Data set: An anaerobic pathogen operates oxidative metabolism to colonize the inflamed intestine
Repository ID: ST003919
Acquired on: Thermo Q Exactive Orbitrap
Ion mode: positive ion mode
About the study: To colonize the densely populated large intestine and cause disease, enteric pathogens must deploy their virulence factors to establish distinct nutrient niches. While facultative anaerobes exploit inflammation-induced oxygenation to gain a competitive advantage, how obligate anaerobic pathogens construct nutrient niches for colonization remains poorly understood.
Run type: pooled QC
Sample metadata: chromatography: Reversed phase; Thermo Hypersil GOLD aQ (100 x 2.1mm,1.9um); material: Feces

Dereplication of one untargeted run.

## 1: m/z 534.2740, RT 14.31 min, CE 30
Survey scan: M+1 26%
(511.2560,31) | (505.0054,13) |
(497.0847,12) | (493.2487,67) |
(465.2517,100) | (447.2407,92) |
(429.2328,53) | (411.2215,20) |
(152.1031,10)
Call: Not annotated.

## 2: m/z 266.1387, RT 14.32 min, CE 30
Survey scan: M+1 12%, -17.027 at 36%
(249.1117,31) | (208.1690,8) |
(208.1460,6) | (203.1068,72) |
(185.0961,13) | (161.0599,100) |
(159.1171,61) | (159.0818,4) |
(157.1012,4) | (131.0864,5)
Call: The ion is C14H20NO4+. Estimated probability 1.00.
Peak formulas, by exact mass: 131.0864: C10H11+; 157.1012: C12H13+; 159.1171: C12H15+; 161.0599: C10H9O2+; 185.0961: C13H13O+ loss of CH7NO3; 203.1068: C13H15O2+ loss of CH5NO2; 249.1117: C14H17O4+ loss of NH3

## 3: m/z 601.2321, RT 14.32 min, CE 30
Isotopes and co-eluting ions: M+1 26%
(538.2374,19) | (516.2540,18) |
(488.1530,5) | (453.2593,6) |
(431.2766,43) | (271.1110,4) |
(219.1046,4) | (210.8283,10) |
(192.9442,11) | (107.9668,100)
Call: No annotation.

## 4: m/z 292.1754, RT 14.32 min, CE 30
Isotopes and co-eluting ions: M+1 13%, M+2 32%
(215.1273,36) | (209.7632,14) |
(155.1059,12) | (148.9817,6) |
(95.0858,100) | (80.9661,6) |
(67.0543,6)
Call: Likely formula C13H22O6 ([M+NH4]+, ion C13H26NO6+). Likely class: Carboxylic acids and derivatives. Estimated probability 0.98.
Peak formulas, by exact mass: 67.0543: C5H7+; 95.0858: C7H11+; 155.1059: C9H15O2+; 215.1273: C11H19O4+ loss of C2H7NO2

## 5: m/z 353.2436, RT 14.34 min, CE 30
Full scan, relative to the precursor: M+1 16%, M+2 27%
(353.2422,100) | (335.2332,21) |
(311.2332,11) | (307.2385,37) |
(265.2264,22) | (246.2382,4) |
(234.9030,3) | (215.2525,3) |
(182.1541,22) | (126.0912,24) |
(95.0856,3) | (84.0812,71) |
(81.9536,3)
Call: Tentative composition C19H33N2O4+. Estimated probability 0.78.
Peak formulas, by exact mass: 84.0812: C5H10N+; 95.0856: C7H11+; 126.0912: C7H12NO+; 182.1541: C11H20NO+; 307.2385: C18H31N2O2+ loss of CH2O2; 311.2332: C17H31N2O3+ loss of C2H2O; 335.2332: C19H31N2O3+ loss of H2O; 353.2422: C19H33N2O4+ (precursor)

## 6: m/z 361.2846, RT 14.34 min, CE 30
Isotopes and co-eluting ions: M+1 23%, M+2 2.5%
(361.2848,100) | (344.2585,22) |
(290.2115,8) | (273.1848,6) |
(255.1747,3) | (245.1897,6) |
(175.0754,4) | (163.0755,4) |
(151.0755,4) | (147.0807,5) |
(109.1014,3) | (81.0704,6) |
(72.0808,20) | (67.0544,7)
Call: The ion is C22H37N2O2+. Estimated probability 0.99.
Peak formulas, by exact mass: 67.0544: C5H7+; 72.0808: C4H10N+; 81.0704: C6H9+; 109.1014: C8H13+; 147.0807: C10H11O+; 151.0755: C9H11O2+; 163.0755: C10H11O2+; 175.0754: C11H11O2+; 245.1897: C17H25O+; 273.1848: C18H25O2+ loss of C4H12N2; 290.2115: C18H28NO2+ loss of C4H9N; 344.2585: C22H34NO2+ loss of NH3; 361.2848: C22H37N2O2+ (precursor)

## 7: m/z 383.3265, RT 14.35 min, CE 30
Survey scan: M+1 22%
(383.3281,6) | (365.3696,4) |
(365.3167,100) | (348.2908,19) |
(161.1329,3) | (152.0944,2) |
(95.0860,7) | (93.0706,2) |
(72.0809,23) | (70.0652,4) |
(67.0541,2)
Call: Likely formula C22H42N2O3 ([M+H]+, ion C22H43N2O3+). Estimated probability 0.95.
Peak formulas, by exact mass: 70.0652: C4H8N+; 72.0809: C4H10N+; 95.0860: C7H11+; 348.2908: C22H38NO2+ loss of H2O + NH3; 365.3167: C22H41N2O2+ loss of H2O; 383.3281: C22H43N2O3+ (precursor)

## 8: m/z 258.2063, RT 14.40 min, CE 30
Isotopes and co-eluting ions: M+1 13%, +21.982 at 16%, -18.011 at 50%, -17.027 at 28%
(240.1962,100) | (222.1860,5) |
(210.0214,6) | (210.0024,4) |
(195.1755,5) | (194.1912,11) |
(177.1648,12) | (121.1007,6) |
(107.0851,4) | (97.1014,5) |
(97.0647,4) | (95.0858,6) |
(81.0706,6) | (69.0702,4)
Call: Likely formula C14H27NO3 ([M+H]+, ion C14H28NO3+). Likely class: Fatty Acyls. Estimated probability 0.95.
Chance of each structure for C14H27NO3 [M+H]+: 14-amino-14-oxotetradecanoic acid, NC(=O)CCCCCCCCCCCCC(=O)O (in silico) 12%; 14-amino-7-oxotetradecanoic acid, NCCCCCCCC(=O)CCCCCC(=O)O 6%; none of these 82%
Peak formulas, by exact mass: 81.0706: C6H9+; 95.0858: C7H11+; 97.1014: C7H13+; 121.1007: C9H13+; 177.1648: C13H21+ loss of CH7NO3; 194.1912: C13H24N+ loss of CH2O2 + H2O; 195.1755: C13H23O+ loss of CH5NO2; 222.1860: C14H24NO+ loss of 2 H2O; 240.1962: C14H26NO2+ loss of H2O

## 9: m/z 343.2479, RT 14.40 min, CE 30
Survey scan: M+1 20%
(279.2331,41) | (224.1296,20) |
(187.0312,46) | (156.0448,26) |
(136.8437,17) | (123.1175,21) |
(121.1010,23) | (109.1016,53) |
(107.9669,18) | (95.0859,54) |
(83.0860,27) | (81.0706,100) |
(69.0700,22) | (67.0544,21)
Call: The ion is C19H35O5+. Estimated probability 0.93.
Chance of each structure for C19H34O5 [M+H]+: 2,2,14,14-tetramethyl-8-oxopentadecanedioic acid, CC(C)(CCCCCC(=O)CCCCCC(C)(C)C(=O)O)C(=O)O 16%; 13-Hydroxy-9-methoxy-10-oxo-11-octadecenoic acid, CCCCCC(O)C=CC(=O)C(CCCCCCCC(=O)O)OC 6%; none of these 78%
Peak formulas, by exact mass: 67.0544: C5H7+; 69.0700: C5H9+; 81.0706: C6H9+; 83.0860: C6H11+; 95.0859: C7H11+; 109.1016: C8H13+; 121.1010: C9H13+; 123.1175: C9H15+; 279.2331: C18H31O2+ loss of CH2O2 + H2O

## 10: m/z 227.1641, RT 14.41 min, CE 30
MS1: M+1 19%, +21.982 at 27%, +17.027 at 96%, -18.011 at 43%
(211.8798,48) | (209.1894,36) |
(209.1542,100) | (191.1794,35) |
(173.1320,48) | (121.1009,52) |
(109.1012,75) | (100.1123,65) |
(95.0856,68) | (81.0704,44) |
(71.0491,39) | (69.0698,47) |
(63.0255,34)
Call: The ion is C13H23O3+. Estimated probability 0.98.
Chance of each structure for C13H22O3 [M+H]+: Fresh decan-2-one, CC1CCC(C(C)C)C2(C1)OC(=O)C(C)O2 11%; 5-(6-methyl-7-oxooctyl)oxolan-2-one, CC(=O)C(C)CCCCCC1CCC(=O)O1 3%; none of these 86%
Peak formulas, by exact mass: 69.0698: C5H9+; 71.0491: C4H7O+; 81.0704: C6H9+; 95.0856: C7H11+; 109.1012: C8H13+; 121.1009: C9H13+; 173.1320: C13H17+ loss of 3 H2O; 209.1542: C13H21O2+ loss of H2O

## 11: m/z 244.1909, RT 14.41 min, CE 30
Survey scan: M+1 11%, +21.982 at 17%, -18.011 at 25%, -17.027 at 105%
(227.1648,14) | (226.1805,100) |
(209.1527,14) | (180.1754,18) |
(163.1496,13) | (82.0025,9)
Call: Likely formula C13H25NO3 ([M+H]+, ion C13H26NO3+). Estimated probability 0.95.
Chance of each structure for C13H25NO3 [M+H]+: 13-amino-13-oxotridecanoic acid, NC(=O)CCCCCCCCCCCC(=O)O (in silico) 8%; N-Undecanoylglycine, CCCCCCCCCCC(=O)NCC(=O)O 5%; NCCCC(=O)CCCCCCCCC(=O)O (in silico) 4%; none of these 83%
Peak formulas, by exact mass: 180.1754: C12H22N+ loss of CH2O2 + H2O; 226.1805: C13H24NO2+ loss of H2O; 227.1648: C13H23O3+ loss of NH3

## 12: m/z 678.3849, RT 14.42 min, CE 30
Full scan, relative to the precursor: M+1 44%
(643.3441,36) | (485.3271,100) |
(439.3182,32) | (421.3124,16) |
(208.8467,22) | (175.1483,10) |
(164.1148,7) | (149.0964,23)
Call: Likely formula C36H52O11 ([M+NH4]+, ion C36H56NO11+). Estimated probability 0.96.
Peak formulas, by exact mass: 149.0964: C10H13O+; 175.1483: C13H19+; 485.3271: C30H45O5+

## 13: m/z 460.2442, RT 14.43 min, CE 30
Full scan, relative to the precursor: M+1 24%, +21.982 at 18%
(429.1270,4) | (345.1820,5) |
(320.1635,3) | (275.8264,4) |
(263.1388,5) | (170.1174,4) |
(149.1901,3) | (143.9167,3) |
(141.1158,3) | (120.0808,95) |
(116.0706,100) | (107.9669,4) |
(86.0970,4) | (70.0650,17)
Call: Likely formula C24H33N3O6 ([M+H]+, ion C24H34N3O6+). Likely class: Carboxylic acids and derivatives. Estimated probability 0.96.
Peak formulas, by exact mass: 70.0650: C4H8N+; 86.0970: C5H12N+; 116.0706: C5H10NO2+; 120.0808: C8H10N+; 170.1174: C9H16NO2+; 263.1388: C14H19N2O3+; 345.1820: C19H25N2O4+

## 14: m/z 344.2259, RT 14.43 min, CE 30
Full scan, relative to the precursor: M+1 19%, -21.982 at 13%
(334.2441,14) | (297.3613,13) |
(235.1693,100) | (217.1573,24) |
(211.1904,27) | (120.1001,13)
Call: Unassigned.

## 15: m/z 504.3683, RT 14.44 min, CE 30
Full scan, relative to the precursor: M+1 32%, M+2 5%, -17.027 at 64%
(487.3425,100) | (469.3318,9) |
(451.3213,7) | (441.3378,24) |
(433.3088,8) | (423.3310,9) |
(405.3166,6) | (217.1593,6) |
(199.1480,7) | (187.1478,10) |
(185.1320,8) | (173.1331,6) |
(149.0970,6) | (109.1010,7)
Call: The ion is C30H50NO5+. Estimated probability 0.99.
Peak formulas, by exact mass: 109.1010: C8H13+; 149.0970: C10H13O+; 173.1331: C13H17+; 185.1320: C14H17+; 187.1478: C14H19+; 199.1480: C15H19+; 217.1593: C15H21O+; 405.3166: C29H41O+ loss of CH9NO4; 441.3378: C29H45O3+ loss of CH5NO2; 451.3213: C30H43O3+ loss of 2 H2O + NH3; 469.3318: C30H45O4+ loss of H2O + NH3; 487.3425: C30H47O5+ loss of NH3

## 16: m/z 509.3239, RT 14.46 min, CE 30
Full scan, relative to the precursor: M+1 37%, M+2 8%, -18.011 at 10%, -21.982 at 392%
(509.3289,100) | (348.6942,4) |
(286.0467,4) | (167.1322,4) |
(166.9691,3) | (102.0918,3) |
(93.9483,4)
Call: Not annotated.

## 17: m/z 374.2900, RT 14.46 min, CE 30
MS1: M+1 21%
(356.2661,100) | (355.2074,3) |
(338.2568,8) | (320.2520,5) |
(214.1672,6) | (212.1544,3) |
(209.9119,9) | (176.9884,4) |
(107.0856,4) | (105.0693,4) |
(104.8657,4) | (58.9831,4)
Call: No confident match or formula.

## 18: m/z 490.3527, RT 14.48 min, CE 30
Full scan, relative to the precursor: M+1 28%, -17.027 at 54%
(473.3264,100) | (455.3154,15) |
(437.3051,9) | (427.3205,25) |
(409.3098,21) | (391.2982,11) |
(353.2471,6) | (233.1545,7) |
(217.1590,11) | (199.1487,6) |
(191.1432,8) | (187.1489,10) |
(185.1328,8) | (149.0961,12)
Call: Likely formula C29H44O5 ([M+NH4]+, ion C29H48NO5+). Estimated probability 0.98.
Peak formulas, by exact mass: 149.0961: C10H13O+; 185.1328: C14H17+; 187.1489: C14H19+; 191.1432: C13H19O+; 199.1487: C15H19+; 217.1590: C15H21O+; 233.1545: C15H21O2+; 409.3098: C28H41O2+ loss of CH7NO3; 427.3205: C28H43O3+ loss of CH5NO2; 437.3051: C29H41O3+ loss of 2 H2O + NH3; 455.3154: C29H43O4+ loss of H2O + NH3; 473.3264: C29H45O5+ loss of NH3

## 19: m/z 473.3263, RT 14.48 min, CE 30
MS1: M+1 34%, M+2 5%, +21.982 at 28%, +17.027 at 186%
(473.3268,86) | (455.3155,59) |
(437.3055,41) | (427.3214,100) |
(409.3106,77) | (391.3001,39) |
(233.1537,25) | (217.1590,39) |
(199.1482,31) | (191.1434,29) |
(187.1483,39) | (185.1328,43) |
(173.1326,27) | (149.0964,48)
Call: The ion is C29H45O5+. Estimated probability 1.00. May be an in-source fragment of 18.
Peak formulas, by exact mass: 149.0964: C10H13O+; 173.1326: C13H17+; 185.1328: C14H17+; 187.1483: C14H19+; 191.1434: C13H19O+; 199.1482: C15H19+; 217.1590: C15H21O+; 233.1537: C15H21O2+; 391.3001: C28H39O+ loss of CH6O4; 409.3106: C28H41O2+ loss of CH2O2 + H2O; 427.3214: C28H43O3+ loss of CH2O2; 437.3055: C29H41O3+ loss of 2 H2O; 455.3155: C29H43O4+ loss of H2O; 473.3268: C29H45O5+ (precursor)

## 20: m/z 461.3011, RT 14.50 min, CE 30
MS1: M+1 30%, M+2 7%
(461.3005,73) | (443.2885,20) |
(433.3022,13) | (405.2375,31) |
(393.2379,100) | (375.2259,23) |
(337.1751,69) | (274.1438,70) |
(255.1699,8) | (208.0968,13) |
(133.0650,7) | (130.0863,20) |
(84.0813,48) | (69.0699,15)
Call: Likely formula C26H40N2O5 ([M+H]+, ion C26H41N2O5+). Estimated probability 0.87.
Peak formulas, by exact mass: 69.0699: C5H9+; 84.0813: C5H10N+; 130.0863: C6H12NO2+; 133.0650: C9H9O+; 208.0968: C11H14NO3+; 255.1699: C13H23N2O3+; 274.1438: C16H20NO3+; 337.1751: C17H25N2O5+; 393.2379: C21H33N2O5+ loss of C5H8; 405.2375: C22H33N2O5+ loss of C4H8; 461.3005: C26H41N2O5+ (precursor)

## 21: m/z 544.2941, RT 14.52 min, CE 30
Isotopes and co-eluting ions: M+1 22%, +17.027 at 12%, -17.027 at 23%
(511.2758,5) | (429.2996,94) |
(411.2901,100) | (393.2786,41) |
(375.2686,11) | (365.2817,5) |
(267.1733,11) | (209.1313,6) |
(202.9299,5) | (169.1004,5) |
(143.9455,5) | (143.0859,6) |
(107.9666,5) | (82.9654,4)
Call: No confident match or formula.

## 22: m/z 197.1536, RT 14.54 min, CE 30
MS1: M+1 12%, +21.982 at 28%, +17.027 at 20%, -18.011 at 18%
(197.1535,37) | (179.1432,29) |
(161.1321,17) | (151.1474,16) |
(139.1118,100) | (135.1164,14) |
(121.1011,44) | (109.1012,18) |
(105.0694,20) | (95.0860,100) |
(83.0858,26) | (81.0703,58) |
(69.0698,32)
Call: The ion is C12H21O2+. Estimated probability 1.00.
Peak formulas, by exact mass: 69.0698: C5H9+; 81.0703: C6H9+; 83.0858: C6H11+; 95.0860: C7H11+; 105.0694: C8H9+ loss of C4H12O2; 109.1012: C8H13+ loss of C4H8O2; 121.1011: C9H13+ loss of C3H8O2; 135.1164: C10H15+ loss of C2H6O2; 139.1118: C9H15O+ loss of C3H6O; 151.1474: C11H19+ loss of CH2O2; 161.1321: C12H17+ loss of 2 H2O; 179.1432: C12H19O+ loss of H2O; 197.1535: C12H21O2+ (precursor)

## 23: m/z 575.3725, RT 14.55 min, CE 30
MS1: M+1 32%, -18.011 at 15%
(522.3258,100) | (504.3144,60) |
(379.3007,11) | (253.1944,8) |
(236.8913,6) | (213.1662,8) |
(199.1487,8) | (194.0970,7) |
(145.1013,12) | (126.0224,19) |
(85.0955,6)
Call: Likely formula C29H51NO7S ([M+NH4]+, ion C29H55N2O7S+). Likely class: Steroids and steroid derivatives. Estimated probability 0.95.
Chance of each structure for C29H51NO7S [M+NH4]+: CC(CCCC(C)C1CCC2C3C(O)CC4CC(O)CCC4(C)C3CC(O)C12C)C(=O)NCCS(=O)(=O)O 48%; CC(CCCC(C)C1CCC2C3C(O)CC4CC(O)CC(O)C4(C)C3CCC12C)C(=O)NCCS(=O)(=O)O 4%; none of these 48%
Peak formulas, by exact mass: 126.0224: C2H8NO3S+; 145.1013: C11H13+; 194.0970: C14H12N+; 199.1487: C15H19+; 253.1944: C19H25+; 379.3007: C27H39O+; 504.3144: C29H46NO4S+ loss of H9NO3; 522.3258: C29H48NO5S+ loss of 2 H2O + NH3

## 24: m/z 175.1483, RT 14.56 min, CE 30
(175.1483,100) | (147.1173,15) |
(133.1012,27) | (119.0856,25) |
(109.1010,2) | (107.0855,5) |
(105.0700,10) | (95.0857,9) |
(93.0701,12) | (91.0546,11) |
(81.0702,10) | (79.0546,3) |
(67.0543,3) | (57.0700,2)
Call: The ion is C13H19+. Estimated probability 1.00.
Peak formulas, by exact mass: 57.0700: C4H9+; 67.0543: C5H7+; 79.0546: C6H7+ loss of C7H12; 81.0702: C6H9+ loss of C7H10; 91.0546: C7H7+ loss of C6H12; 93.0701: C7H9+ loss of C6H10; 95.0857: C7H11+ loss of C6H8; 105.0700: C8H9+ loss of C5H10; 107.0855: C8H11+ loss of C5H8; 109.1010: C8H13+ loss of C5H6; 119.0856: C9H11+ loss of C4H8; 133.1012: C10H13+ loss of C3H6; 147.1173: C11H15+ loss of C2H4; 175.1483: C13H19+ (precursor)

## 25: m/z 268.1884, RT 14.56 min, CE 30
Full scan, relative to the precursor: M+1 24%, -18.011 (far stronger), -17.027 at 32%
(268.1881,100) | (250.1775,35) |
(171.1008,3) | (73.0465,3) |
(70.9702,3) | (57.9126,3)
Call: No confident match or formula.

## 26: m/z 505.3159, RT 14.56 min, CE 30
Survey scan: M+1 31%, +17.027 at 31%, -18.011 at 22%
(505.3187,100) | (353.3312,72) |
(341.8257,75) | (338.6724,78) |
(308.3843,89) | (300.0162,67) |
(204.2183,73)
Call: No confident match or formula.

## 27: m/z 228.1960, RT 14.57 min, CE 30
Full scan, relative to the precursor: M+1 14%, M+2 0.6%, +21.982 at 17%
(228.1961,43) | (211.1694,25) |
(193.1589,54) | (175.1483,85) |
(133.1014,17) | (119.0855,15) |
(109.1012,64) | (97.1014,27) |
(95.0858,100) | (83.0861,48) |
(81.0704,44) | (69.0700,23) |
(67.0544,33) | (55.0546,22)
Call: The ion is C13H26NO2+. Likely class: Fatty Acyls. Estimated probability 1.00.
Peak formulas, by exact mass: 55.0546: C4H7+; 67.0544: C5H7+; 69.0700: C5H9+; 81.0704: C6H9+; 83.0861: C6H11+; 95.0858: C7H11+; 97.1014: C7H13+; 109.1012: C8H13+; 119.0855: C9H11+; 133.1014: C10H13+ loss of C3H13NO2; 175.1483: C13H19+ loss of 2 H2O + NH3; 193.1589: C13H21O+ loss of H2O + NH3; 211.1694: C13H23O2+ loss of NH3; 228.1961: C13H26NO2+ (precursor)

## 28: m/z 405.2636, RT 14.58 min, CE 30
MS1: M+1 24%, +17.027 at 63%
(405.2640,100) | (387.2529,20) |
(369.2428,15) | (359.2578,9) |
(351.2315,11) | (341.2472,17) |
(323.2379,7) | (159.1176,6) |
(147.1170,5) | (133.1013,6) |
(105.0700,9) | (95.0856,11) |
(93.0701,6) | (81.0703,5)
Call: The ion is C24H37O5+. Likely class: Steroids and steroid derivatives. Estimated probability 1.00.
Peak formulas, by exact mass: 81.0703: C6H9+; 93.0701: C7H9+; 95.0856: C7H11+; 105.0700: C8H9+; 133.1013: C10H13+; 147.1170: C11H15+; 159.1176: C12H15+; 323.2379: C23H31O+ loss of CH6O4; 341.2472: C23H33O2+ loss of CH2O2 + H2O; 351.2315: C24H31O2+ loss of 3 H2O; 359.2578: C23H35O3+ loss of CH2O2; 369.2428: C24H33O3+ loss of 2 H2O; 387.2529: C24H35O4+ loss of H2O; 405.2640: C24H37O5+ (precursor)

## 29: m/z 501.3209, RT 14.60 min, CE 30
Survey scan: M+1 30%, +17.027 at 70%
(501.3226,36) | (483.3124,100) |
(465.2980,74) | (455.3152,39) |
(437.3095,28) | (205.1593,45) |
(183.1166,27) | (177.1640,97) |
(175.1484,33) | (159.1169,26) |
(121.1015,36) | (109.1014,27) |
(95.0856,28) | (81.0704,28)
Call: The ion is C30H45O6+. Estimated probability 1.00.
Peak formulas, by exact mass: 81.0704: C6H9+; 95.0856: C7H11+; 109.1014: C8H13+; 121.1015: C9H13+; 159.1169: C12H15+; 175.1484: C13H19+; 177.1640: C13H21+; 183.1166: C14H15+; 205.1593: C14H21O+; 455.3152: C29H43O4+ loss of CH2O2; 483.3124: C30H43O5+ loss of H2O; 501.3226: C30H45O6+ (precursor)

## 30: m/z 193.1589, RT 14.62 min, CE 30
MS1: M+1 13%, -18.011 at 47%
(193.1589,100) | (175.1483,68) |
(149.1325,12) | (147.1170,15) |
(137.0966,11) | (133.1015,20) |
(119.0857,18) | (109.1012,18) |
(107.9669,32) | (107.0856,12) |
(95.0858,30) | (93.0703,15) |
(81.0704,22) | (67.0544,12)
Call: The ion is C13H21O+. Estimated probability 1.00.
Peak formulas, by exact mass: 67.0544: C5H7+; 81.0704: C6H9+; 93.0703: C7H9+; 95.0858: C7H11+ loss of C6H10O; 107.0856: C8H11+ loss of C5H10O; 109.1012: C8H13+ loss of C5H8O; 119.0857: C9H11+ loss of C4H10O; 133.1015: C10H13+ loss of C3H8O; 137.0966: C9H13O+ loss of C4H8; 147.1170: C11H15+ loss of C2H6O; 149.1325: C11H17+ loss of C2H4O; 175.1483: C13H19+ loss of H2O; 193.1589: C13H21O+ (precursor)
